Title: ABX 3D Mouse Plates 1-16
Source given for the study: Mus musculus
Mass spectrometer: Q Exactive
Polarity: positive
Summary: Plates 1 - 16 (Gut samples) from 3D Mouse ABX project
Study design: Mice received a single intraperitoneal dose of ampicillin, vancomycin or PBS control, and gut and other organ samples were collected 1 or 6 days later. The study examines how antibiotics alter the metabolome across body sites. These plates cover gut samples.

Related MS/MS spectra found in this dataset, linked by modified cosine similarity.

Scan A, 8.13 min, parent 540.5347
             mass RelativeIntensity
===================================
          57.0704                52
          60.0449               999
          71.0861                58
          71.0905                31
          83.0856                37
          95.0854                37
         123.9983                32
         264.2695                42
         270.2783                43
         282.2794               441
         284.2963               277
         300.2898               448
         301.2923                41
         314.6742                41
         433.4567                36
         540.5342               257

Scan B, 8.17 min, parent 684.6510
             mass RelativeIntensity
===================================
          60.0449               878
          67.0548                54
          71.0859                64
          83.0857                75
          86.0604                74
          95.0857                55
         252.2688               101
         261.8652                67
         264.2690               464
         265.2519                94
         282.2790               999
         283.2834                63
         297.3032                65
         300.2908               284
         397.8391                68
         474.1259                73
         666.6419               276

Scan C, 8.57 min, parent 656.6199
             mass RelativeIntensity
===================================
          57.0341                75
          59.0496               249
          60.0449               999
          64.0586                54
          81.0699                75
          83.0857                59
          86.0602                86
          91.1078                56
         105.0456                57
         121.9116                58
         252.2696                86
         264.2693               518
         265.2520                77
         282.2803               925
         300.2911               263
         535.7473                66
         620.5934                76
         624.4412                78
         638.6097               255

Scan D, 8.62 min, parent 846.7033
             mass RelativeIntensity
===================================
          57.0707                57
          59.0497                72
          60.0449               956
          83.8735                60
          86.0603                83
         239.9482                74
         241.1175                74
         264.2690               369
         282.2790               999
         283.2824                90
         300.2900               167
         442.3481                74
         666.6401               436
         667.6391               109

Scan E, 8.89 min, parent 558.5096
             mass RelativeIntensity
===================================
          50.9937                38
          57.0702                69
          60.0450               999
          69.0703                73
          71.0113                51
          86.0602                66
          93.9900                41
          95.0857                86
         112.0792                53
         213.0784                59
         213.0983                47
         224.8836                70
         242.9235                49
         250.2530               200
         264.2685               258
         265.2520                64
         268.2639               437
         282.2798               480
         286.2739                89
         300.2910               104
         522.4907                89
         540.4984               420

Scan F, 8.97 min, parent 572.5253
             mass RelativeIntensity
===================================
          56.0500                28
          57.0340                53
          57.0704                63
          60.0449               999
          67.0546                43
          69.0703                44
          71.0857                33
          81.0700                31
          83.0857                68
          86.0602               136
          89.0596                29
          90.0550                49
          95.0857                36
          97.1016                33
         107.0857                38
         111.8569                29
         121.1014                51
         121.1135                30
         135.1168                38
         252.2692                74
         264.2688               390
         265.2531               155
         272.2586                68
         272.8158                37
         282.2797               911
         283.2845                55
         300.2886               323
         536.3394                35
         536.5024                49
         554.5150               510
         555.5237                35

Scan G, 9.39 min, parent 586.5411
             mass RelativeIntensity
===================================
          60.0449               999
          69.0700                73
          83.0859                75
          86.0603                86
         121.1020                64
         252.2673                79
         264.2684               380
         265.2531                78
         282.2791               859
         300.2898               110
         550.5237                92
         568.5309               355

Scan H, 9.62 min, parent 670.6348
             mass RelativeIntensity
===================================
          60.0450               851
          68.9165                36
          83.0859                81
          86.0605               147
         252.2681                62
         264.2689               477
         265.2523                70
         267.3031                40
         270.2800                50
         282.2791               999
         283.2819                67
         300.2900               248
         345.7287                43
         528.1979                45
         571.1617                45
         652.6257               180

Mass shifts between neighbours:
C vs G: delta m/z 70.0787, +C5H10
H vs G: delta m/z 84.0936, +C6H12
G vs F: delta m/z 14.0159, +CH2
B vs G: delta m/z 98.1099, +C7H14
G vs E: delta m/z 28.0315, +C2H4
H vs A: delta m/z 130.1001, +C7H14O2
D vs B: delta m/z 162.0523, +C6H10O5

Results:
C: Ion C40H82NO5+, likely [M+H]+ of C40H81NO5; structure open. Likely class: Sphingolipids.
G: Ion C35H72NO5+, likely [M+H]+ of C35H71NO5; structure open. Likely class: Sphingolipids.
H: Ion C41H84NO5+, likely [M+H]+ of C41H83NO5; structure open. Likely class: Sphingolipids.
F: Ion C34H70NO5+, likely [M+H]+ of C34H69NO5; structure open. Likely class: Sphingolipids.
B: Ion C42H86NO5+, likely [M+H]+ of C42H85NO5; structure open. Likely class: Sphingolipids.
E: Ion C33H68NO5+, likely [M+H]+ of C33H67NO5; structure open. Likely class: Sphingolipids.
A: Tentative composition C34H70NO3+.
D: Ion C48H96NO10+, likely [M+H]+ of C48H95NO10; structure open.
